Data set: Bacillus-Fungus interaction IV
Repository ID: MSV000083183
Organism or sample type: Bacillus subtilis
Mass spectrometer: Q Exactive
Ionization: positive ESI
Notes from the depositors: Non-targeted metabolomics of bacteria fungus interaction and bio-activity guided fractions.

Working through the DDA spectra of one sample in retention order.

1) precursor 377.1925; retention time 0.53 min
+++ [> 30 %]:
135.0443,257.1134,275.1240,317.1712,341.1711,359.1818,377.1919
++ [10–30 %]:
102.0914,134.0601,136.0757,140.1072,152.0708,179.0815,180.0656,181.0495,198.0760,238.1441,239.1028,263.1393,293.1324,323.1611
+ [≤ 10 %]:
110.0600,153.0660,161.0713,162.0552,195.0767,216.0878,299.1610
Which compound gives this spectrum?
Ion C16H29N2O8+, likely [M+H]+ of C16H28N2O8; structure open. Class: Organooxygen compounds. Estimated probability 0.93.
Peaks:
  102.0914 = C5H12NO+
  110.0600 = C6H8NO+
  134.0601 = C8H8NO+
  135.0443 = C8H7O2+
  136.0757 = C8H10NO+
  140.1072 = C8H14NO+
  152.0708 = C8H10NO2+
  153.0660 = C7H9N2O2+
  161.0713 = C9H9N2O+
  162.0552 = C9H8NO2+
  179.0815 = C9H11N2O2+ (loss of C7H18O6)
  180.0656 = C9H10NO3+ (loss of C7H19NO5)
  181.0495 = C9H9O4+ (loss of C7H20N2O4)
  195.0767 = C9H11N2O3+ (loss of C7H18O5)
  198.0760 = C9H12NO4+ (loss of C7H17NO4)
  216.0878 = C9H14NO5+ (loss of C7H15NO3)
  238.1441 = C13H20NO3+ (loss of C3H9NO5)
  257.1134 = C11H17N2O5+ (loss of C5H12O3)
  263.1393 = C14H19N2O3+ (loss of C2H10O5)
  275.1240 = C11H19N2O6+ (loss of C5H10O2)
  299.1610 = C14H23N2O5+ (loss of C2H6O3)
  317.1712 = C14H25N2O6+ (loss of C2H4O2)
  323.1611 = C16H23N2O5+ (loss of 3 H2O)
  341.1711 = C16H25N2O6+ (loss of 2 H2O)
  359.1818 = C16H27N2O7+ (loss of H2O)
  377.1919 = C16H29N2O8+ (precursor)

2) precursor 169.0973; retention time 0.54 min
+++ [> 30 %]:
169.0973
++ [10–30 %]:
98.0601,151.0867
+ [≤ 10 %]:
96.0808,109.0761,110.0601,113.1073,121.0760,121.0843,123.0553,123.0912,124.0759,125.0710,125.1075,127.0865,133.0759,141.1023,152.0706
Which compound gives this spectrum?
Ion formula C8H13N2O2+; adduct and structure open. Estimated probability 1.00.
Peaks:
  96.0808 = C6H10N+ (loss of C2H3NO2)
  98.0601 = C5H8NO+ (loss of C3H5NO)
  109.0761 = C6H9N2+ (loss of C2H4O2)
  110.0601 = C6H8NO+ (loss of C2H5NO)
  113.1073 = C6H13N2+ (loss of C2O2)
  121.0760 = C7H9N2+ (loss of CH4O2)
  123.0553 = C6H7N2O+ (loss of C2H6O)
  123.0912 = C7H11N2+ (loss of CH2O2)
  124.0759 = C7H10NO+ (loss of CH3NO)
  125.0710 = C6H9N2O+ (loss of C2H4O)
  125.1075 = C7H13N2+ (loss of CO2)
  127.0865 = C6H11N2O+ (loss of C2H2O)
  133.0759 = C8H9N2+ (loss of 2 H2O)
  141.1023 = C7H13N2O+ (loss of CO)
  151.0867 = C8H11N2O+ (loss of H2O)
  152.0706 = C8H10NO2+ (loss of NH3)
  169.0973 = C8H13N2O2+ (precursor)

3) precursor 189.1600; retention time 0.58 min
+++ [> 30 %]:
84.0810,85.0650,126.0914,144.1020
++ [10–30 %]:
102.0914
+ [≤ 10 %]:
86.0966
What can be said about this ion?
Ion formula C9H21N2O2+; adduct and structure open. Estimated probability 0.98.
Peaks:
  84.0810 = C5H10N+ (loss of C4H11NO2)
  85.0650 = C5H9O+ (loss of C4H12N2O)
  86.0966 = C5H12N+ (loss of C4H9NO2)
  102.0914 = C5H12NO+ (loss of C4H9NO)
  126.0914 = C7H12NO+ (loss of C2H9NO)
  144.1020 = C7H14NO2+ (loss of C2H7N)
Possible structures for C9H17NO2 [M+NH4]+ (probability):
  N-(4-oxopentyl)butanamide, CCCC(=O)NCCCC(C)=O 45%
  none of these 55%

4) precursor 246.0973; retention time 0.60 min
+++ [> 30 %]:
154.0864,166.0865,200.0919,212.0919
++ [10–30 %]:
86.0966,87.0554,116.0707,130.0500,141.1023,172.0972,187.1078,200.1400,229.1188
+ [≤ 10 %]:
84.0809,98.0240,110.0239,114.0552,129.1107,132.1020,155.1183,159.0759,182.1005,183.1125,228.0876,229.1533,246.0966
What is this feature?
Ion C10H16NO6+, likely [M+H]+ of C10H15NO6; structure open. Class: Carboxylic acids and derivatives. Estimated probability 0.76.
Peaks:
  84.0809 = C5H10N+ (loss of C5H6O6)
  86.0966 = C5H12N+ (loss of C5H4O6)
  98.0240 = C4H4NO2+ (loss of C6H12O4)
  110.0239 = C5H4NO2+ (loss of C5H12O4)
  114.0552 = C5H8NO2+ (loss of C5H8O4)
  116.0707 = C5H10NO2+ (loss of C5H6O4)
  130.0500 = C5H8NO3+ (loss of C5H8O3)
  132.1020 = C6H14NO2+ (loss of C4H2O4)
  154.0864 = C8H12NO2+ (loss of C2H4O4)
  166.0865 = C9H12NO2+ (loss of CH4O4)
  172.0972 = C8H14NO3+ (loss of C2H2O3)
  200.0919 = C9H14NO4+ (loss of CH2O2)
  228.0876 = C10H14NO5+ (loss of H2O)
  246.0966 = C10H16NO6+ (precursor)

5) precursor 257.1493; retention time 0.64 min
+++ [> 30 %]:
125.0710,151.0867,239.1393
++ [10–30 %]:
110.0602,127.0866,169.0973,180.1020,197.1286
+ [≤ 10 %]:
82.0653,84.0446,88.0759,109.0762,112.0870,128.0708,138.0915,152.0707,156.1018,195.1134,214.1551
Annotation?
Ion formula C12H21N2O4+; adduct and structure open. This ion alone may not settle the call. Estimated probability 0.92.
Peaks:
  82.0653 = C5H8N+ (loss of C7H13NO4)
  84.0446 = C4H6NO+ (loss of C8H15NO3)
  88.0759 = C4H10NO+ (loss of C8H11NO3)
  109.0762 = C6H9N2+ (loss of C6H12O4)
  110.0602 = C6H8NO+ (loss of C6H13NO3)
  125.0710 = C6H9N2O+ (loss of C6H12O3)
  127.0866 = C6H11N2O+ (loss of C6H10O3)
  128.0708 = C6H10NO2+ (loss of C6H11NO2)
  138.0915 = C8H12NO+ (loss of C4H9NO3)
  151.0867 = C8H11N2O+ (loss of C4H10O3)
  152.0707 = C8H10NO2+ (loss of C4H11NO2)
  156.1018 = C8H14NO2+ (loss of C4H7NO2)
  169.0973 = C8H13N2O2+ (loss of C4H8O2)
  180.1020 = C10H14NO2+ (loss of C2H7NO2)
  195.1134 = C10H15N2O2+ (loss of C2H6O2)
  197.1286 = C10H17N2O2+ (loss of C2H4O2)
  239.1393 = C12H19N2O3+ (loss of H2O)

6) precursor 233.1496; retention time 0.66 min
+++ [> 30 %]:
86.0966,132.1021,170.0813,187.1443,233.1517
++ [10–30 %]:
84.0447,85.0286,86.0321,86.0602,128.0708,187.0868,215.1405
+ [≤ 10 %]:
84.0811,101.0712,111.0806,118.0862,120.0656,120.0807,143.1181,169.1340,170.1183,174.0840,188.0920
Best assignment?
Ion formula C10H21N2O4+; adduct and structure open. Class: Carboxylic acids and derivatives. Estimated probability 1.00.
Peaks:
  84.0447 = C4H6NO+ (loss of C6H15NO3)
  84.0811 = C5H10N+ (loss of C5H11NO4)
  85.0286 = C4H5O2+ (loss of C6H16N2O2)
  86.0602 = C4H8NO+ (loss of C6H13NO3)
  86.0966 = C5H12N+ (loss of C5H9NO4)
  101.0712 = C4H9N2O+ (loss of C6H12O3)
  111.0806 = C7H11O+ (loss of C3H10N2O3)
  118.0862 = C5H12NO2+ (loss of C5H9NO2)
  120.0656 = C4H10NO3+ (loss of C6H11NO)
  120.0807 = C8H10N+ (loss of C2H11NO4)
  128.0708 = C6H10NO2+ (loss of C4H11NO2)
  132.1021 = C6H14NO2+ (loss of C4H7NO2)
  143.1181 = C7H15N2O+ (loss of C3H6O3)
  169.1340 = C9H17N2O+ (loss of CH2O2 + H2O)
  170.0813 = C8H12NO3+ (loss of C2H9NO)
  170.1183 = C9H16NO2+ (loss of CH5NO2)
  187.1443 = C9H19N2O2+ (loss of CH2O2)
  233.1517 = C10H21N2O4+ (precursor)

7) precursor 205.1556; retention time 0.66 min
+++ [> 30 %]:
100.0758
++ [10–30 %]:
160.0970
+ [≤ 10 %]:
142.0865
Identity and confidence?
Ion formula C9H21N2O3+; adduct and structure open. Estimated probability 0.98.
Peaks:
  100.0758 = C5H10NO+ (loss of C4H11NO2)
  142.0865 = C7H12NO2+ (loss of C2H9NO)
  160.0970 = C7H14NO3+ (loss of C2H7N)

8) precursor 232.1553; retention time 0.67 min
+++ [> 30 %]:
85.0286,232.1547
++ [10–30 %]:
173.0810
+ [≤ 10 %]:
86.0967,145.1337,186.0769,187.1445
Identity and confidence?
Lipid: CAR 4:0 (C11H21NO4, [M+H]+).
Peaks:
  85.0286 = C4H5O2+ (loss of C7H17NO2)
  86.0967 = C5H12N+ (loss of C6H10O4)
  173.0810 = C8H13O4+ (loss of C3H9N)
  232.1547 = C11H22NO4+ (precursor)

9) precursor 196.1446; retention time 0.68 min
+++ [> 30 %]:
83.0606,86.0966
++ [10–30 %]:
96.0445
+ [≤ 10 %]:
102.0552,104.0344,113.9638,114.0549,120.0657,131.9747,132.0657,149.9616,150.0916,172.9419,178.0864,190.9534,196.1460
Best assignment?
Ion C10H18N3O+, likely [M+H]+ of C10H17N3O; structure open. Estimated probability 0.95.
Peaks:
  83.0606 = C4H7N2+ (loss of C6H11NO)
  86.0966 = C5H12N+ (loss of C5H6N2O)
  96.0445 = C5H6NO+ (loss of C5H12N2)
  150.0916 = C9H12NO+ (loss of CH6N2)
  196.1460 = C10H18N3O+ (precursor)
Possible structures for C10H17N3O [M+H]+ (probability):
  2-amino-4-methyl-N-pyrrol-1-ylpentanamide, CC(C)CC(N)C(=O)Nn1cccc1 13%
  2-amino-3-methyl-N-pyrrol-1-ylpentanamide, CCC(C)C(N)C(=O)Nn1cccc1 3%
  none of these 84%

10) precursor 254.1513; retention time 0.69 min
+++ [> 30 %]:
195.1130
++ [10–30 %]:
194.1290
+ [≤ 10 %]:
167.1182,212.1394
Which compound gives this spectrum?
Ion C12H20N3O3+, likely [M+H]+ of C12H19N3O3; structure open. Class: Carboxylic acids and derivatives. Estimated probability 0.97.
Peaks:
  167.1182 = C9H15N2O+ (loss of C3H5NO2)
  194.1290 = C10H16N3O+ (loss of C2H4O2)
  195.1130 = C10H15N2O2+ (loss of C2H5NO)
  212.1394 = C10H18N3O2+ (loss of C2H2O)
Possible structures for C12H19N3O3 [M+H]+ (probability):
  CC(=O)NCCCC1NC(=O)C2CCCN2C1=O (in silico) 22%
  none of these 78%

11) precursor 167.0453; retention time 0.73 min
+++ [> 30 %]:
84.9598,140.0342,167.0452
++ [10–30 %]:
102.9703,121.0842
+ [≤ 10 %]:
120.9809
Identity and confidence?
Ion C7H7N2O3+, likely [M+H]+ of C7H6N2O3; structure open. Class: Pyridines and derivatives. Estimated probability 1.00.
Peaks:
  140.0342 = C6H6NO3+ (loss of HCN)
  167.0452 = C7H7N2O3+ (precursor)
Possible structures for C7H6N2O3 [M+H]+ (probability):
  6-carbamoylpyridine-2-carboxylic acid, NC(=O)c1cccc(C(=O)O)n1 12%
  2-carbamoylpyridine-4-carboxylic acid, NC(=O)c1cc(C(=O)O)ccn1 8%
  none of these 80%

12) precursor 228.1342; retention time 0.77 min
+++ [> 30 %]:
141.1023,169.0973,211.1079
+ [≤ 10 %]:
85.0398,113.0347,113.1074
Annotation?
Ion C10H18N3O3+, likely [M+H]+ of C10H17N3O3; structure open. Class: Carboxylic acids and derivatives. Estimated probability 0.89.
Peaks:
  85.0398 = C3H5N2O+ (loss of C7H13NO2)
  113.0347 = C4H5N2O2+ (loss of C6H13NO)
  113.1074 = C6H13N2+ (loss of C4H5NO3)
  141.1023 = C7H13N2O+ (loss of C3H5NO2)
  169.0973 = C8H13N2O2+ (loss of C2H5NO)
  211.1079 = C10H15N2O3+ (loss of NH3)
Possible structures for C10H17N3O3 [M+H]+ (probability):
  Cordycedipeptide A, CCC(C)C1NC(=O)C(CC(N)=O)NC1=O 39%
  CC(C)CC1NC(=O)C(CC(N)=O)NC1=O 20%
  none of these 41%

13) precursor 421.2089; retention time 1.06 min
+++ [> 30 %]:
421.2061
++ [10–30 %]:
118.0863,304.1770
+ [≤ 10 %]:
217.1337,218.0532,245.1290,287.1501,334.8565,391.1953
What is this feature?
No confident match or formula.

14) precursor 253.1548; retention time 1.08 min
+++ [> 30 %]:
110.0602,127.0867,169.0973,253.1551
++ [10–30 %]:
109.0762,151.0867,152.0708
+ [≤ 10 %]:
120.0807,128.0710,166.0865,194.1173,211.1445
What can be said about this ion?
Ion formula C13H21N2O3+; adduct and structure open. Estimated probability 0.94.
Peaks:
  109.0762 = C6H9N2+ (loss of C7H12O3)
  110.0602 = C6H8NO+ (loss of C7H13NO2)
  120.0807 = C8H10N+ (loss of C5H11NO3)
  127.0867 = C6H11N2O+ (loss of C7H10O2)
  128.0710 = C6H10NO2+ (loss of C7H11NO)
  151.0867 = C8H11N2O+ (loss of C5H10O2)
  152.0708 = C8H10NO2+ (loss of C5H11NO)
  166.0865 = C9H12NO2+ (loss of C4H9NO)
  169.0973 = C8H13N2O2+ (loss of C5H8O)
  194.1173 = C11H16NO2+ (loss of C2H5NO)
  211.1445 = C11H19N2O2+ (loss of C2H2O)
  253.1551 = C13H21N2O3+ (precursor)

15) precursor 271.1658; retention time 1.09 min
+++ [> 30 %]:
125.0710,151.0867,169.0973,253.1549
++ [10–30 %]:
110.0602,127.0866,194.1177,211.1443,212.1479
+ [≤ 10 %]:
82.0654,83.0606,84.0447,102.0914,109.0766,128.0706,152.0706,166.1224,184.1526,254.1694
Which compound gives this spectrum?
Ion formula C13H23N2O4+; adduct and structure open. Estimated probability 1.00.
Peaks:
  82.0654 = C5H8N+ (loss of C8H15NO4)
  83.0606 = C4H7N2+ (loss of C9H16O4)
  84.0447 = C4H6NO+ (loss of C9H17NO3)
  102.0914 = C5H12NO+ (loss of C8H11NO3)
  109.0766 = C6H9N2+ (loss of C7H14O4)
  110.0602 = C6H8NO+ (loss of C7H15NO3)
  125.0710 = C6H9N2O+ (loss of C7H14O3)
  127.0866 = C6H11N2O+ (loss of C7H12O3)
  128.0706 = C6H10NO2+ (loss of C7H13NO2)
  151.0867 = C8H11N2O+ (loss of C5H12O3)
  152.0706 = C8H10NO2+ (loss of C5H13NO2)
  166.1224 = C10H16NO+ (loss of C3H7NO3)
  169.0973 = C8H13N2O2+ (loss of C5H10O2)
  194.1177 = C11H16NO2+ (loss of C2H7NO2)
  211.1443 = C11H19N2O2+ (loss of C2H4O2)
  253.1549 = C13H21N2O3+ (loss of H2O)

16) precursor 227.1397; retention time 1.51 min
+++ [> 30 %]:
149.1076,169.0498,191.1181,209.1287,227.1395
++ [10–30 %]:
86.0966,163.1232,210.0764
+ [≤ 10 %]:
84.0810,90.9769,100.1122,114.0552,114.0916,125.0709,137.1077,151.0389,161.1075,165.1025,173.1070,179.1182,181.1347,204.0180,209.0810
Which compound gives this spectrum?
Ion C11H19N2O3+, likely [M+H]+ of C11H18N2O3; structure open. Estimated probability 0.74.
Peaks:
  84.0810 = C5H10N+ (loss of C6H9NO3)
  86.0966 = C5H12N+ (loss of C6H7NO3)
  100.1122 = C6H14N+ (loss of C5H5NO3)
  114.0552 = C5H8NO2+ (loss of C6H11NO)
  114.0916 = C6H12NO+ (loss of C5H7NO2)
  125.0709 = C6H9N2O+ (loss of C5H10O2)
  137.1077 = C8H13N2+ (loss of C3H6O3)
  149.1076 = C9H13N2+ (loss of C2H6O3)
  161.1075 = C10H13N2+ (loss of CH6O3)
  163.1232 = C10H15N2+ (loss of CH2O2 + H2O)
  165.1025 = C9H13N2O+ (loss of C2H6O2)
  173.1070 = C11H13N2+ (loss of 3 H2O)
  179.1182 = C10H15N2O+ (loss of CH4O2)
  181.1347 = C10H17N2O+ (loss of CH2O2)
  191.1181 = C11H15N2O+ (loss of 2 H2O)
  209.1287 = C11H17N2O2+ (loss of H2O)
  227.1395 = C11H19N2O3+ (precursor)

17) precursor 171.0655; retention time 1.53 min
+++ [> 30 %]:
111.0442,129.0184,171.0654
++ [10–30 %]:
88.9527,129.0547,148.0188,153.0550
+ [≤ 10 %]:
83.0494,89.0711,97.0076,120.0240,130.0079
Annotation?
Ion C8H11O4+, likely [M+H]+ of C8H10O4; structure open. Estimated probability 0.94.
Peaks:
  83.0494 = C5H7O+ (loss of C3H4O3)
  111.0442 = C6H7O2+ (loss of C2H4O2)
  129.0184 = C5H5O4+ (loss of C3H6)
  129.0547 = C6H9O3+ (loss of C2H2O)
  153.0550 = C8H9O3+ (loss of H2O)
  171.0654 = C8H11O4+ (precursor)
Possible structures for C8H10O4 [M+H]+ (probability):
  3-acetyl-6-methyloxane-2,4-dione, CC(=O)C1C(=O)CC(C)OC1=O 14%
  none of these 86%

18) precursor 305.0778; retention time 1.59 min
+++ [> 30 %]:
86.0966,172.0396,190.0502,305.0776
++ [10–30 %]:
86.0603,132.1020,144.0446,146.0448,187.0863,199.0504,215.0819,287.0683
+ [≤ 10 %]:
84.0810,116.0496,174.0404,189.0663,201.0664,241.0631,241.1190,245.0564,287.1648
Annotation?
Ion C14H13N2O6+, likely [M+H]+ of C14H12N2O6; structure open. Class: Carboxylic acids and derivatives. Estimated probability 0.96.
Peaks:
  86.0603 = C4H8NO+
  116.0496 = C8H6N+ (loss of C6H7NO6)
  144.0446 = C9H6NO+ (loss of C5H7NO5)
  146.0448 = C5H8NO4+ (loss of C9H5NO2)
  172.0396 = C10H6NO2+ (loss of C4H7NO4)
  174.0404 = C6H8NO5+ (loss of C8H5NO)
  187.0863 = C11H11N2O+ (loss of C3H2O5)
  189.0663 = C10H9N2O2+ (loss of C4H4O4)
  190.0502 = C10H8NO3+ (loss of C4H5NO3)
  199.0504 = C11H7N2O2+ (loss of C3H6O4)
  201.0664 = C11H9N2O2+ (loss of C3H4O4)
  215.0819 = C12H11N2O2+ (loss of C2H2O4)
  245.0564 = C12H9N2O4+ (loss of C2H4O2)
  305.0776 = C14H13N2O6+ (precursor)
Possible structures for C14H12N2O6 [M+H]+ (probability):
  2-(2-oxo-1,2-dihydroquinoline-4-carboxamido)succinic acid, O=C(O)CC(NC(=O)c1cc(O)nc2ccccc12)C(=O)O 17%
  none of these 83%

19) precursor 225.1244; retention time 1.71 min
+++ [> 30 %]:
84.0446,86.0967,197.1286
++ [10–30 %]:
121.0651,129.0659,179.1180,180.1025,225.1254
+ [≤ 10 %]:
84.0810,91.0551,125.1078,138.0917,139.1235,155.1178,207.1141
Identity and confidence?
Ion formula C11H17N2O3+; adduct and structure open. Estimated probability 1.00.
Peaks:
  84.0446 = C4H6NO+ (loss of C7H11NO2)
  84.0810 = C5H10N+ (loss of C6H7NO3)
  86.0967 = C5H12N+ (loss of C6H5NO3)
  91.0551 = C7H7+ (loss of C4H10N2O3)
  121.0651 = C8H9O+ (loss of C3H8N2O2)
  125.1078 = C7H13N2+ (loss of C4H4O3)
  129.0659 = C5H9N2O2+ (loss of C6H8O)
  138.0917 = C8H12NO+ (loss of C3H5NO2)
  139.1235 = C8H15N2+ (loss of C3H2O3)
  155.1178 = C8H15N2O+ (loss of C3H2O2)
  179.1180 = C10H15N2O+ (loss of CH2O2)
  180.1025 = C10H14NO2+ (loss of CH3NO)
  197.1286 = C10H17N2O2+ (loss of CO)
  207.1141 = C11H15N2O2+ (loss of H2O)
  225.1254 = C11H17N2O3+ (precursor)
Possible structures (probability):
  Pyroglutamylleucine, CC(C)CC(NC(=O)C1CCC(=O)N1)C(=O)O as [M+H-H2O]+ 14%
  CC(C)CC1NC(=O)C(CCC(=O)O)NC1=O as [M+H-H2O]+ 13%
  CC(C)CC1NC(=O)C2CC(=O)CN2C1=O as [M+H]+ (in silico) 3%
  none of these 70%

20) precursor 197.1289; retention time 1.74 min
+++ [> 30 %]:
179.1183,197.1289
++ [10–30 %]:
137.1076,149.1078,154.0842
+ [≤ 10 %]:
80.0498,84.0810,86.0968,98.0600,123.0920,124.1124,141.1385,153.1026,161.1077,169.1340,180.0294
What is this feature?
Ion formula C10H17N2O2+; adduct and structure open. Estimated probability 1.00.
Peaks:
  80.0498 = C5H6N+ (loss of C5H11NO2)
  84.0810 = C5H10N+ (loss of C5H7NO2)
  86.0968 = C5H12N+ (loss of C5H5NO2)
  98.0600 = C5H8NO+ (loss of C5H9NO)
  123.0920 = C7H11N2+ (loss of C3H6O2)
  124.1124 = C8H14N+ (loss of C2H3NO2)
  137.1076 = C8H13N2+ (loss of C2H4O2)
  141.1385 = C8H17N2+ (loss of C2O2)
  149.1078 = C9H13N2+ (loss of CH4O2)
  153.1026 = C8H13N2O+ (loss of C2H4O)
  161.1077 = C10H13N2+ (loss of 2 H2O)
  169.1340 = C9H17N2O+ (loss of CO)
  179.1183 = C10H15N2O+ (loss of H2O)
  197.1289 = C10H17N2O2+ (precursor)

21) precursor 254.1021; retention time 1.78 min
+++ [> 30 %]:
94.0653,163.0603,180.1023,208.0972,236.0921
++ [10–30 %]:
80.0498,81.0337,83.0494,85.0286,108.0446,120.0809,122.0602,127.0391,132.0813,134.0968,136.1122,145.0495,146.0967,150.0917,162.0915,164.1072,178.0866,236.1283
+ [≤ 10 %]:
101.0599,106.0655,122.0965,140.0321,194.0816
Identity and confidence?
Ion C12H16NO5+, likely [M+H]+ of C12H15NO5; structure open. Estimated probability 0.93.
Peaks:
  80.0498 = C5H6N+ (loss of C7H10O5)
  81.0337 = C5H5O+ (loss of C7H11NO4)
  83.0494 = C5H7O+ (loss of C7H9NO4)
  85.0286 = C4H5O2+ (loss of C8H11NO3)
  94.0653 = C6H8N+ (loss of C6H8O5)
  101.0599 = C5H9O2+ (loss of C7H7NO3)
  106.0655 = C7H8N+ (loss of C5H8O5)
  108.0446 = C6H6NO+ (loss of C6H10O4)
  120.0809 = C8H10N+ (loss of C4H6O5)
  122.0602 = C7H8NO+ (loss of C5H8O4)
  122.0965 = C8H12N+ (loss of C4H4O5)
  127.0391 = C6H7O3+ (loss of C6H9NO2)
  132.0813 = C9H10N+ (loss of C3H6O5)
  134.0968 = C9H12N+ (loss of C3H4O5)
  136.1122 = C9H14N+ (loss of C3H2O5)
  145.0495 = C6H9O4+ (loss of C6H7NO)
  146.0967 = C10H12N+ (loss of C2H4O5)
  150.0917 = C9H12NO+ (loss of C3H4O4)
  162.0915 = C10H12NO+ (loss of C2H4O4)
  163.0603 = C6H11O5+ (loss of C6H5N)
  164.1072 = C10H14NO+ (loss of C2H2O4)
  178.0866 = C10H12NO2+ (loss of C2H4O3)
  180.1023 = C10H14NO2+ (loss of C2H2O3)
  194.0816 = C10H12NO3+ (loss of C2H4O2)
  208.0972 = C11H14NO3+ (loss of CH2O2)
  236.0921 = C12H14NO4+ (loss of H2O)
Possible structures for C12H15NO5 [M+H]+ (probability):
  O=Cc1ccc(CO)n1CCCCC(=O)C(=O)O (in silico) 7%
  2-(2-formylpyrrol-1-yl)heptanedioic acid, O=Cc1cccn1C(CCCCC(=O)O)C(=O)O 4%
  none of these 89%

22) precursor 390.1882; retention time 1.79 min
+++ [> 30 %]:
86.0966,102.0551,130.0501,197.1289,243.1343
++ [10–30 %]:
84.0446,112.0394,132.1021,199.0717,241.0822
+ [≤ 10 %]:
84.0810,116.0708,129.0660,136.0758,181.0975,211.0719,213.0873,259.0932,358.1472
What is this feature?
Ion C16H28N3O8+, likely [M+H]+ of C16H27N3O8; structure open. Estimated probability 0.98.
Peaks:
  84.0446 = C4H6NO+
  84.0810 = C5H10N+
  86.0966 = C5H12N+
  102.0551 = C4H8NO2+
  112.0394 = C5H6NO2+
  116.0708 = C5H10NO2+
  129.0660 = C5H9N2O2+
  130.0501 = C5H8NO3+
  132.1021 = C6H14NO2+
  136.0758 = C8H10NO+
  181.0975 = C9H13N2O2+
  197.1289 = C10H17N2O2+ (loss of C6H11NO6)
  199.0717 = C8H11N2O4+ (loss of C8H17NO4)
  211.0719 = C9H11N2O4+ (loss of C7H17NO4)
  213.0873 = C9H13N2O4+ (loss of C7H15NO4)
  241.0822 = C10H13N2O5+ (loss of C6H15NO3)
  243.1343 = C11H19N2O4+ (loss of C5H9NO4)
  259.0932 = C10H15N2O6+ (loss of C6H13NO2)
